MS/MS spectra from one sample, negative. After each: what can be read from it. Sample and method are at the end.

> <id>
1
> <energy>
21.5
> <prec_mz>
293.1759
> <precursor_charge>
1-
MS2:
71.012 (5.1)
74.985 (4.7)
200.858 (17.4)
220.147 (9.8)
221.154 (59.2) (C14H21O2- loss of C3H4O2)
236.105 (100.0) (C13H16O4-•)
293.176 (47.8) (C17H25O4- (precursor))
END
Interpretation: Ion C17H25O4-, likely [M-H]- of C17H26O4; structure open. Confidence 0.98. RT = 40.1 min.
Ranked candidates for C17H26O4 [M-H]-: CC(C)(C)C1=CC(O)(CCC(=O)O)C=C(C(C)(C)C)C1=O, p=0.37; CCOC(=O)C1=CC(O)(C(C)(C)C)C(=O)C(C(C)(C)C)=C1, p=0.04; (3,5-ditert-butyl-4-hydroxyphenyl) 3-hydroxypropanoate, CC(C)(C)c1cc(OC(=O)CCO)cc(C(C)(C)C)c1O, p=0.04; none of these, p=0.55

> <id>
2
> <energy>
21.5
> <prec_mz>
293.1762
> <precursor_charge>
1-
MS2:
58.899 (5.0)
70.934 (32.7)
71.012 (9.9)
89.021 (6.3)
200.858 (19.3)
220.147 (6.2)
221.154 (60.5) (C14H21O2- loss of C3H4O2)
236.105 (100.0) (C13H16O4-•)
293.176 (49.5) (C17H25O4- (precursor))
END
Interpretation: Ion C17H25O4-, likely [M-H]- of C17H26O4; structure open. Confidence 0.96. RT = 39.5 min.
Ranked candidates for C17H26O4 [M-H]-: CC(C)(C)C1=CC(O)(CCC(=O)O)C=C(C(C)(C)C)C1=O, p=0.36; CCOC(=O)C1=CC(O)(C(C)(C)C)C(=O)C(C(C)(C)C)=C1, p=0.04; (3,5-ditert-butyl-4-hydroxyphenyl) 3-hydroxypropanoate, CC(C)(C)c1cc(OC(=O)CCO)cc(C(C)(C)C)c1O, p=0.04; none of these, p=0.56

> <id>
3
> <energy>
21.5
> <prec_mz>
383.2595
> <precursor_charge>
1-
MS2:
70.916 (1.2)
112.984 (0.6)
163.113 (1.3) (C11H15O-)
207.139 (1.1) (C13H19O2-)
337.217 (0.7) (C23H29O2- loss of C2H6O)
383.259 (100.0) (C25H35O3- (precursor))
END
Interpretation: Ion C25H35O3-, likely [M-H]- of C25H36O3; structure open. Class: Benzene and substituted derivatives. Confidence 0.97. RT = 31.8 min

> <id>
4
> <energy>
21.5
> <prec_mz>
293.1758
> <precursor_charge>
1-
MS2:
132.102 (4.1)
176.979 (4.3)
200.858 (13.1)
220.146 (9.6)
221.154 (68.1) (C14H21O2- loss of C3H4O2)
236.105 (100.0) (C13H16O4-•)
236.129 (5.7)
271.029 (4.3)
291.254 (4.8)
293.176 (48.8) (C17H25O4- (precursor))
END
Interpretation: Ion C17H25O4-, likely [M-H]- of C17H26O4; structure open. Confidence 0.97. RT = 39.7 min.
Ranked candidates for C17H26O4 [M-H]-: CC(C)(C)C1=CC(O)(CCC(=O)O)C=C(C(C)(C)C)C1=O, p=0.36; CCOC(=O)C1=CC(O)(C(C)(C)C)C(=O)C(C(C)(C)C)=C1, p=0.04; (3,5-ditert-butyl-4-hydroxyphenyl) 3-hydroxypropanoate, CC(C)(C)c1cc(OC(=O)CCO)cc(C(C)(C)C)c1O, p=0.04; none of these, p=0.56

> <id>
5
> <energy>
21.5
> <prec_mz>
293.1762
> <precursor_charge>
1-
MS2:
71.012 (10.1)
88.053 (4.3)
134.937 (4.1)
200.858 (9.1)
220.145 (4.2)
221.154 (66.7) (C14H21O2- loss of C3H4O2)
236.105 (100.0) (C13H16O4-•)
260.877 (11.3)
293.176 (38.0) (C17H25O4- (precursor))
END
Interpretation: Ion formula C17H25O4-; adduct and structure open. Confidence 1.00. RT = 38.7 min

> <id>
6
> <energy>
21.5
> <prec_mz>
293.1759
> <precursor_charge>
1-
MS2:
71.012 (8.9)
195.999 (4.4)
200.858 (22.8)
220.147 (8.5)
221.154 (68.1) (C14H21O2- loss of C3H4O2)
236.105 (100.0) (C13H16O4-•)
293.176 (52.2) (C17H25O4- (precursor))
END
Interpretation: Ion C17H25O4-, likely [M-H]- of C17H26O4; structure open. Confidence 0.98. RT = 40.7 min.
Ranked candidates for C17H26O4 [M-H]-: CC(C)(C)C1=CC(O)(CCC(=O)O)C=C(C(C)(C)C)C1=O, p=0.37; CCOC(=O)C1=CC(O)(C(C)(C)C)C(=O)C(C(C)(C)C)=C1, p=0.04; (3,5-ditert-butyl-4-hydroxyphenyl) 3-hydroxypropanoate, CC(C)(C)c1cc(OC(=O)CCO)cc(C(C)(C)C)c1O, p=0.04; none of these, p=0.55

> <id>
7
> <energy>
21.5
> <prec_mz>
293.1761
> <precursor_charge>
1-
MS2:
71.012 (8.5)
123.151 (3.8)
147.978 (3.9)
164.990 (4.5)
182.039 (4.0)
200.858 (23.9)
220.147 (12.3) (C14H20O2-•)
221.154 (54.4) (C14H21O2- loss of C3H4O2)
236.105 (100.0) (C13H16O4-•)
293.176 (33.6) (C17H25O4- (precursor))
END
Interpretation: Ion C17H25O4-, likely [M-H]- of C17H26O4; structure open. Confidence 0.97. RT = 40.9 min.
Ranked candidates for C17H26O4 [M-H]-: CC(C)(C)C1=CC(O)(CCC(=O)O)C=C(C(C)(C)C)C1=O, p=0.36; CCOC(=O)C1=CC(O)(C(C)(C)C)C(=O)C(C(C)(C)C)=C1, p=0.04; (3,5-ditert-butyl-4-hydroxyphenyl) 3-hydroxypropanoate, CC(C)(C)c1cc(OC(=O)CCO)cc(C(C)(C)C)c1O, p=0.04; none of these, p=0.56

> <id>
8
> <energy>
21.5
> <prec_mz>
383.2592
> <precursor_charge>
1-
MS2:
112.984 (0.7)
163.112 (1.6) (C11H15O-)
207.138 (0.9) (C13H19O2-)
337.220 (0.7)
383.259 (100.0) (C25H35O3- (precursor))
END
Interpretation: Ion C25H35O3-, likely [M-H]- of C25H36O3; structure open. Class: Benzene and substituted derivatives. Confidence 0.99. RT = 37.7 min.
Ranked candidates for C25H36O3 [M-H]-: CCOCc1cc(Cc2cc(C)cc(C(C)(C)C)c2O)c(O)c(C(C)(C)C)c1 (in silico), p=0.06; CCOCc1cc(C(C)(C)C)cc(Cc2cc(C(C)(C)C)cc(C)c2O)c1O (in silico), p=0.05; CCOC(c1cc(C)cc(C(C)(C)C)c1O)c1cc(C)cc(C(C)(C)C)c1O, p=0.04; none of these, p=0.85

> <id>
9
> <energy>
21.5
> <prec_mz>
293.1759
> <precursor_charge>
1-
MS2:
70.932 (6.1)
70.937 (16.5)
71.013 (4.6)
144.922 (3.7)
200.858 (14.1)
220.146 (8.9)
221.154 (62.6) (C14H21O2- loss of C3H4O2)
236.105 (100.0) (C13H16O4-•)
236.129 (5.2)
293.176 (46.8) (C17H25O4- (precursor))
END
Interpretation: Ion C17H25O4-, likely [M-H]- of C17H26O4; structure open. Confidence 0.97. RT = 39.3 min.
Ranked candidates for C17H26O4 [M-H]-: CC(C)(C)C1=CC(O)(CCC(=O)O)C=C(C(C)(C)C)C1=O, p=0.36; CCOC(=O)C1=CC(O)(C(C)(C)C)C(=O)C(C(C)(C)C)=C1, p=0.04; (3,5-ditert-butyl-4-hydroxyphenyl) 3-hydroxypropanoate, CC(C)(C)c1cc(OC(=O)CCO)cc(C(C)(C)C)c1O, p=0.04; none of these, p=0.56

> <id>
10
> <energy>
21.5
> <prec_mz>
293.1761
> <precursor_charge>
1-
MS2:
69.917 (4.1)
69.920 (25.3)
71.012 (9.5)
108.950 (2.1)
112.984 (16.1)
166.890 (10.9)
177.039 (2.4)
179.148 (2.5)
220.146 (11.2) (C14H20O2-•)
221.154 (64.3) (C14H21O2- loss of C3H4O2)
236.105 (100.0) (C13H16O4-•)
244.789 (2.2)
260.878 (96.0)
279.187 (2.3)
287.184 (2.4)
293.177 (52.2) (C17H25O4- (precursor))
END
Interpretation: Ion C17H25O4-, likely [M-H]- of C17H26O4; structure open. Confidence 0.91. RT = 33.2 min.
Ranked candidates for C17H26O4 [M-H]-: CC(C)(C)C1=CC(O)(CCC(=O)O)C=C(C(C)(C)C)C1=O, p=0.10; none of these, p=0.90

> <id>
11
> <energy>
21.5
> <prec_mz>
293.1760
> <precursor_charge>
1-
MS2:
71.012 (11.0)
200.857 (17.8)
220.146 (5.3)
221.154 (54.8) (C14H21O2- loss of C3H4O2)
236.105 (100.0) (C13H16O4-•)
260.878 (7.6)
273.853 (5.0)
293.176 (38.8) (C17H25O4- (precursor))
END
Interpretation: Ion C17H25O4-, likely [M-H]- of C17H26O4; structure open. Confidence 0.99. RT = 39.1 min.
Ranked candidates for C17H26O4 [M-H]-: CC(C)(C)C1=CC(O)(CCC(=O)O)C=C(C(C)(C)C)C1=O, p=0.37; CCOC(=O)C1=CC(O)(C(C)(C)C)C(=O)C(C(C)(C)C)=C1, p=0.04; (3,5-ditert-butyl-4-hydroxyphenyl) 3-hydroxypropanoate, CC(C)(C)c1cc(OC(=O)CCO)cc(C(C)(C)C)c1O, p=0.04; none of these, p=0.55

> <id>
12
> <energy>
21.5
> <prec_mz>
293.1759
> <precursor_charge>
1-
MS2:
71.012 (9.0)
71.026 (6.5)
200.858 (2.5)
220.146 (9.6)
221.154 (62.6) (C14H21O2- loss of C3H4O2)
236.105 (100.0) (C13H16O4-•)
260.877 (7.8)
293.177 (37.7) (C17H25O4- (precursor))
END
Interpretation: Ion C17H25O4-, likely [M-H]- of C17H26O4; structure open. Confidence 0.99. RT = 38.5 min.
Ranked candidates for C17H26O4 [M-H]-: CC(C)(C)C1=CC(O)(CCC(=O)O)C=C(C(C)(C)C)C1=O, p=0.37; CCOC(=O)C1=CC(O)(C(C)(C)C)C(=O)C(C(C)(C)C)=C1, p=0.04; (3,5-ditert-butyl-4-hydroxyphenyl) 3-hydroxypropanoate, CC(C)(C)c1cc(OC(=O)CCO)cc(C(C)(C)C)c1O, p=0.04; none of these, p=0.55

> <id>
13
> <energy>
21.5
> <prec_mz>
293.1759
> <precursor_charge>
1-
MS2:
71.012 (8.5)
71.087 (11.4) (C5H11-)
71.092 (11.4)
87.956 (4.2)
200.859 (13.0)
220.147 (6.8)
221.154 (45.1) (C14H21O2- loss of C3H4O2)
236.105 (100.0) (C13H16O4-•)
293.176 (40.5) (C17H25O4- (precursor))
END
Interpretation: Ion C17H25O4-, likely [M-H]- of C17H26O4; structure open. Confidence 0.97. RT = 40.5 min.
Ranked candidates for C17H26O4 [M-H]-: CC(C)(C)C1=CC(O)(CCC(=O)O)C=C(C(C)(C)C)C1=O, p=0.36; CCOC(=O)C1=CC(O)(C(C)(C)C)C(=O)C(C(C)(C)C)=C1, p=0.04; (3,5-ditert-butyl-4-hydroxyphenyl) 3-hydroxypropanoate, CC(C)(C)c1cc(OC(=O)CCO)cc(C(C)(C)C)c1O, p=0.04; none of these, p=0.56

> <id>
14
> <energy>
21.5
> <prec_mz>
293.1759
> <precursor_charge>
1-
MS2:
150.984 (4.8)
200.858 (19.8)
220.146 (8.7)
221.154 (67.4) (C14H21O2- loss of C3H4O2)
236.105 (100.0) (C13H16O4-•)
248.173 (5.0)
293.176 (61.1) (C17H25O4- (precursor))
END
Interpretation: Ion formula C17H25O4-; adduct and structure open. Confidence 1.00. RT = 40.3 min

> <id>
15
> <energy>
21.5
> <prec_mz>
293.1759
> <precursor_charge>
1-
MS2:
71.012 (6.2)
88.920 (4.4)
96.061 (3.8)
198.239 (5.2)
200.858 (16.5)
220.146 (5.4)
221.154 (59.4) (C14H21O2- loss of C3H4O2)
236.105 (100.0) (C13H16O4-•)
293.176 (50.2) (C17H25O4- (precursor))
END
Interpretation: Ion C17H25O4-, likely [M-H]- of C17H26O4; structure open. Confidence 0.98. RT = 39.9 min.
Ranked candidates for C17H26O4 [M-H]-: CC(C)(C)C1=CC(O)(CCC(=O)O)C=C(C(C)(C)C)C1=O, p=0.36; CCOC(=O)C1=CC(O)(C(C)(C)C)C(=O)C(C(C)(C)C)=C1, p=0.04; (3,5-ditert-butyl-4-hydroxyphenyl) 3-hydroxypropanoate, CC(C)(C)c1cc(OC(=O)CCO)cc(C(C)(C)C)c1O, p=0.04; none of these, p=0.56

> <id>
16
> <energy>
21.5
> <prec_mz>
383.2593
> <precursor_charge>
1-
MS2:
112.984 (0.6)
163.112 (1.8) (C11H15O-)
207.139 (0.9) (C13H19O2-)
337.217 (0.9) (C23H29O2- loss of C2H6O)
383.259 (100.0) (C25H35O3- (precursor))
END
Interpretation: Ion C25H35O3-, likely [M-H]- of C25H36O3; structure open. Class: Benzene and substituted derivatives. Confidence 0.99. RT = 37.3 min.
Ranked candidates for C25H36O3 [M-H]-: CCOCc1cc(Cc2cc(C)cc(C(C)(C)C)c2O)c(O)c(C(C)(C)C)c1 (in silico), p=0.06; CCOCc1cc(C(C)(C)C)cc(Cc2cc(C(C)(C)C)cc(C)c2O)c1O (in silico), p=0.05; CCOC(c1cc(C)cc(C(C)(C)C)c1O)c1cc(C)cc(C(C)(C)C)c1O, p=0.04; none of these, p=0.85

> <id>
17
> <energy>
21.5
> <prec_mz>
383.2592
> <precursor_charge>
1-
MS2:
163.113 (1.3) (C11H15O-)
207.139 (1.1) (C13H19O2-)
337.217 (0.7) (C23H29O2- loss of C2H6O)
383.259 (100.0) (C25H35O3- (precursor))
END
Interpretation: Ion C25H35O3-, likely [M-H]- of C25H36O3; structure open. Class: Benzene and substituted derivatives. Confidence 0.99. RT = 36.2 min

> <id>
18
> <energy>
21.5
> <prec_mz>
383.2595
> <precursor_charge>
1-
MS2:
70.916 (1.6)
163.113 (1.2) (C11H15O-)
207.139 (1.6) (C13H19O2-)
337.218 (0.9)
383.259 (100.0) (C25H35O3- (precursor))
END
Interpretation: Ion C25H35O3-, likely [M-H]- of C25H36O3; structure open. Class: Benzene and substituted derivatives. Confidence 0.97. RT = 33.5 min

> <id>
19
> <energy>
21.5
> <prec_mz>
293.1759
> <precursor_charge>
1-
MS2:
71.012 (6.6)
79.926 (2.5)
112.984 (16.8)
166.891 (11.1)
220.146 (10.8) (C14H20O2-•)
221.154 (64.1) (C14H21O2- loss of C3H4O2)
236.105 (100.0) (C13H16O4-•)
237.112 (3.3)
249.186 (4.4) (C16H25O2- loss of CO2)
260.878 (97.6)
293.176 (49.4) (C17H25O4- (precursor))
END
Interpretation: Ion C17H25O4-, likely [M-H]- of C17H26O4; structure open. Confidence 0.96. RT = 30.2 min.
Ranked candidates for C17H26O4 [M-H]-: CC(C)(C)C1=CC(O)(CCC(=O)O)C=C(C(C)(C)C)C1=O, p=0.36; CCOC(=O)C1=CC(O)(C(C)(C)C)C(=O)C(C(C)(C)C)=C1, p=0.04; (3,5-ditert-butyl-4-hydroxyphenyl) 3-hydroxypropanoate, CC(C)(C)c1cc(OC(=O)CCO)cc(C(C)(C)C)c1O, p=0.04; none of these, p=0.56

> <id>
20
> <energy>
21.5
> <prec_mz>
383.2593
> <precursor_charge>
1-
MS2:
163.112 (1.4) (C11H15O-)
207.139 (1.0) (C13H19O2-)
337.219 (0.9)
383.259 (100.0) (C25H35O3- (precursor))
END
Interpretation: Ion C25H35O3-, likely [M-H]- of C25H36O3; structure open. Class: Benzene and substituted derivatives. Confidence 0.99. RT = 29.0 min

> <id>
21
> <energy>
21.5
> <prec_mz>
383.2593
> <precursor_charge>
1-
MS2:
112.984 (0.5)
163.112 (1.9) (C11H15O-)
207.138 (1.1) (C13H19O2-)
337.218 (1.0) (C23H29O2- loss of C2H6O)
383.259 (100.0) (C25H35O3- (precursor))
END
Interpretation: Ion C25H35O3-, likely [M-H]- of C25H36O3; structure open. Class: Benzene and substituted derivatives. Confidence 0.99. RT = 35.8 min.
Ranked candidates for C25H36O3 [M-H]-: CCOCc1cc(Cc2cc(C)cc(C(C)(C)C)c2O)c(O)c(C(C)(C)C)c1 (in silico), p=0.06; CCOCc1cc(C(C)(C)C)cc(Cc2cc(C(C)(C)C)cc(C)c2O)c1O (in silico), p=0.05; CCOC(c1cc(C)cc(C(C)(C)C)c1O)c1cc(C)cc(C(C)(C)C)c1O, p=0.04; none of these, p=0.85

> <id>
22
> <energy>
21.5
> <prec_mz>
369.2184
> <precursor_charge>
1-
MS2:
112.984 (6.2)
230.010 (4.0)
232.986 (12.5)
233.165 (64.5) (C14H21N2O-)
258.161 (3.6)
287.046 (4.0)
295.181 (100.0) (C19H23N2O- loss of C3H6O2)
END
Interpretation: Level 4: C22H29N2O3-. RT = 29.4 min

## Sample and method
Species: Solanum lycopersicum
Instrument: Thermo Q Exactive Plus Orbitrap
This injection: extract: isopropanol/chloroform/methanol lipid extraction; treatment: hypoxia (48 h waterlogging); method: C30 reversed phase, negative mode; strain: Moneymaker; material: roots; chromatography: Reversed phase; Thermo Accucore C30 (150 x 2.1mm,2.6um)
Data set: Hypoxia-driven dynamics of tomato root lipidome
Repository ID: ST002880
